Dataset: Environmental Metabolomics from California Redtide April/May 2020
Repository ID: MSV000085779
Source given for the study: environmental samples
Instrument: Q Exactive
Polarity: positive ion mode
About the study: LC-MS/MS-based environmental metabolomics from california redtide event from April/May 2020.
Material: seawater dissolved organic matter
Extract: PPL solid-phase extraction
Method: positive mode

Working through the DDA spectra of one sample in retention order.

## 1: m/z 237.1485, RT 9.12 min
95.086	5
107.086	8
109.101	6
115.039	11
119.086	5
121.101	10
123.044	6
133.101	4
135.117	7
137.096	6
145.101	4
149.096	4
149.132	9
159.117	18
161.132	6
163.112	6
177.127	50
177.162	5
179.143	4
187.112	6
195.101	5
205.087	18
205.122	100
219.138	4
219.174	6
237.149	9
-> Ion C14H21O3+, likely [M+H]+ of C14H20O3; structure open. Confidence 0.89.
Peaks:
- 95.086 = C7H11+
- 107.086 = C8H11+
- 109.101 = C8H13+
- 115.039 = C5H7O3+
- 119.086 = C9H11+
- 123.044 = C7H7O2+
- 135.117 = C10H15+
- 137.096 = C9H13O+
- 149.096 = C10H13O+ (C4H8O2 lost)
- 149.132 = C11H17+ (C3H4O3 lost)
- 159.117 = C12H15+ (C2H6O3 lost)
- 161.132 = C12H17+ (C2H4O3 lost)
- 163.112 = C11H15O+ (C3H6O2 lost)
- 177.127 = C12H17O+ (C2H4O2 lost)
- 179.143 = C12H19O+ (C2H2O2 lost)
- 187.112 = C13H15O+ (CH6O2 lost)
- 195.101 = C11H15O3+ (C3H6 lost)
- 205.122 = C13H17O2+ (CH4O lost)
- 219.138 = C14H19O2+ (H2O lost)
- 237.149 = precursor

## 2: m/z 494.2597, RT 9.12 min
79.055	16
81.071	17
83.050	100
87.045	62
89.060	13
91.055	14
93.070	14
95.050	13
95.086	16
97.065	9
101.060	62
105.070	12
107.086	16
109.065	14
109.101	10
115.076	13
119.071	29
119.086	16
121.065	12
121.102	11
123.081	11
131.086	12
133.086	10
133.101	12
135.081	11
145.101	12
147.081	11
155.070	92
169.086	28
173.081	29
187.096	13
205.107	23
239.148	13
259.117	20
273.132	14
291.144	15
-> Ion C22H40NO11+, likely [M+NH4]+ of C22H36O11; structure open. Confidence 0.96.
Peaks:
- 79.055 = C6H7+
- 81.071 = C6H9+
- 83.050 = C5H7O+
- 87.045 = C4H7O2+
- 89.060 = C4H9O2+
- 91.055 = C7H7+
- 93.070 = C7H9+
- 95.050 = C6H7O+
- 95.086 = C7H11+
- 97.065 = C6H9O+
- 101.060 = C5H9O2+
- 105.070 = C8H9+
- 107.086 = C8H11+
- 109.065 = C7H9O+
- 109.101 = C8H13+
- 115.076 = C6H11O2+
- 119.071 = C5H11O3+
- 119.086 = C9H11+
- 121.065 = C8H9O+
- 147.081 = C10H11O+
- 155.070 = C8H11O3+
- 169.086 = C9H13O3+
- 173.081 = C8H13O4+
- 187.096 = C9H15O4+
- 205.107 = C9H17O5+
- 239.148 = C10H23O6+
- 291.144 = C13H23O7+

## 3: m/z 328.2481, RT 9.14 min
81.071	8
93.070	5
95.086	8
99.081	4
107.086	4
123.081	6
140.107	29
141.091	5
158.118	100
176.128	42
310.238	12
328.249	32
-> Level 3: C18H33NO4 | [M+H]+ | CC(C)CC1NC(=O)CCCCCCCC(C)OC(=O)CC1O or isomer.
Peaks:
- 107.086 = C8H11+
- 140.107 = C8H14NO+
- 158.118 = C8H16NO2+
- 176.128 = C8H18NO3+
- 310.238 = C18H32NO3+ (H2O lost)
- 328.249 = precursor
